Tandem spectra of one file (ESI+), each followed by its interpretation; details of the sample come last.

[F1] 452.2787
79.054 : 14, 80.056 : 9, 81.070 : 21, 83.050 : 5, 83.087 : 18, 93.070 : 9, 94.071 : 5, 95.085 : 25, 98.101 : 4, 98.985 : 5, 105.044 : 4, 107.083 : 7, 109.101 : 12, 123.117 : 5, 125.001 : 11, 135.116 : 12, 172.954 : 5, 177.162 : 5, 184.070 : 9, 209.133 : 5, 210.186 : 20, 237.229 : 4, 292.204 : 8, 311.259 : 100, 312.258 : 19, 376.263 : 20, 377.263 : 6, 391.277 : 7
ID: The ion is C21H43NO7P+. Likely class: Glycerophospholipids. Confidence 0.95. RT 3.5 min.
Peaks: 79.054: C6H7+; 81.070: C6H9+; 83.050: C5H7O+; 83.087: C6H11+; 93.070: C7H9+; 95.085: C7H11+; 98.985: H4O4P+; 109.101: C8H13+; 123.117: C9H15+; 125.001: C2H6O4P+; 135.116: C10H15+; 177.162: C13H21+; 209.133: C16H17+; 210.186: C13H24NO+; 292.204: C14H31NO3P+ (C7H12O4 lost); 311.259: C19H35O3+ (C2H8NO4P lost); 376.263: C19H39NO4P+ (C2H4O3 lost)

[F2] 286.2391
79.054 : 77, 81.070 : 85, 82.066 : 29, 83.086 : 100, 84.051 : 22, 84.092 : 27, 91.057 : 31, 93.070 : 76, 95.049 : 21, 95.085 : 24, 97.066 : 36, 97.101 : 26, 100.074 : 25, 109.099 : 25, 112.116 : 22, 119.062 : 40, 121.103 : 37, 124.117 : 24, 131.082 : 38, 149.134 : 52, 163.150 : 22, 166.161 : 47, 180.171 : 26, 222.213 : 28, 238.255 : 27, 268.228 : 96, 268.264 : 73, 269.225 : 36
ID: Tentative composition C16H32NO3+. Confidence 0.72. RT 3.3 min.
Peaks: 79.054: C6H7+; 81.070: C6H9+; 82.066: C5H8N+; 83.086: C6H11+; 93.070: C7H9+ (C9H23NO3 lost); 95.049: C6H7O+ (C10H25NO2 lost); 95.085: C7H11+ (C9H21NO3 lost); 97.066: C6H9O+ (C10H23NO2 lost); 97.101: C7H13+ (C9H19NO3 lost); 100.074: C5H10NO+ (C11H22O2 lost); 109.099: C8H13+ (C8H19NO3 lost); 121.103: C9H13+ (C7H19NO3 lost); 149.134: C11H17+ (C5H15NO3 lost); 166.161: C11H20N+ (C5H12O3 lost); 268.228: C16H30NO2+ (H2O lost)

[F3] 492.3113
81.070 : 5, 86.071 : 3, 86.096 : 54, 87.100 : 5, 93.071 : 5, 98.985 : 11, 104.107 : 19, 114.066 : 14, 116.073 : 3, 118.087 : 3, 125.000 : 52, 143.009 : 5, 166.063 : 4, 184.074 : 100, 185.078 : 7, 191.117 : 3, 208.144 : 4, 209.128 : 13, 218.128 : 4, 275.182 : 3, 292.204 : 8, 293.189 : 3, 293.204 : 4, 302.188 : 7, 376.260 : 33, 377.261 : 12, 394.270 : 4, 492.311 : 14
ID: [M+H]+ of LPC 16:2, C24H46NO7P (rule-based lipid annotation). RT 3.4 min.
Peaks: 81.070: C6H9+; 86.096: C5H12N+; 93.071: C7H9+; 98.985: H4O4P+; 104.107: C5H14NO+; 125.000: C2H6O4P+; 143.009: C2H8O5P+; 209.128: C9H22O3P+; 292.204: C14H31NO3P+; 302.188: C15H29NO3P+ (C9H18O4 lost); 376.260: C19H39NO4P+ (C5H8O3 lost); 492.311: C24H47NO7P+ (precursor)

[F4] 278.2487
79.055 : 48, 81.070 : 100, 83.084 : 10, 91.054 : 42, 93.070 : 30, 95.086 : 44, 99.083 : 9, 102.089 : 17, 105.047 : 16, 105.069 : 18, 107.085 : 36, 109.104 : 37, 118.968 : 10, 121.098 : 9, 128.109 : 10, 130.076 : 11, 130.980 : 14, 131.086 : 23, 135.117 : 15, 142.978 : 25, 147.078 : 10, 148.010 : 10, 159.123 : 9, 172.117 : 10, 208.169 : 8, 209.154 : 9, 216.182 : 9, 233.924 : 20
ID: The ion is C18H32NO+. Confidence 0.94. RT 3.6 min.
Peaks: 79.055: C6H7+ (C12H25NO lost); 81.070: C6H9+ (C12H23NO lost); 83.084: C6H11+ (C12H21NO lost); 91.054: C7H7+ (C11H25NO lost); 93.070: C7H9+ (C11H23NO lost); 95.086: C7H11+ (C11H21NO lost); 105.069: C8H9+ (C10H23NO lost); 107.085: C8H11+ (C10H21NO lost); 131.086: C10H11+ (C8H21NO lost); 135.117: C10H15+ (C8H17NO lost); 147.078: C10H11O+ (C8H21N lost); 208.169: C13H22NO+ (C5H10 lost)

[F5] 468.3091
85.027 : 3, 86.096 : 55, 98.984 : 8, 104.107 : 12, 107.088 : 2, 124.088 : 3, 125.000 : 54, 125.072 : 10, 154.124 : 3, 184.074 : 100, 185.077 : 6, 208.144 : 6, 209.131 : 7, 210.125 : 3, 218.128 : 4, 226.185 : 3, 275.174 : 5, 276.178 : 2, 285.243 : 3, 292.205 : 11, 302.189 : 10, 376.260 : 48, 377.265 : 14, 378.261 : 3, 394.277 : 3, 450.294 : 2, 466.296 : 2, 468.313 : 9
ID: lysophosphatidylcholine; LPC 14:0; C22H46NO7P; [M+H]+. RT 3.4 min.
Peaks: 86.096: C5H12N+; 98.984: H4O4P+; 104.107: C5H14NO+; 125.000: C2H6O4P+; 275.174: C14H28O3P+ (C8H19NO4 lost); 292.205: C14H31NO3P+ (C8H16O4 lost); 376.260: C19H39NO4P+ (C3H8O3 lost); 468.313: C22H47NO7P+ (precursor)

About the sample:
Source: Mus musculus
Acquired on: maXis
Preparation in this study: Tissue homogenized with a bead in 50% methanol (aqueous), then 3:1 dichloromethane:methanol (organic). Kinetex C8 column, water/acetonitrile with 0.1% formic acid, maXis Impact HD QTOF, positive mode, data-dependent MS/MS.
Material: footpad tissue
Study: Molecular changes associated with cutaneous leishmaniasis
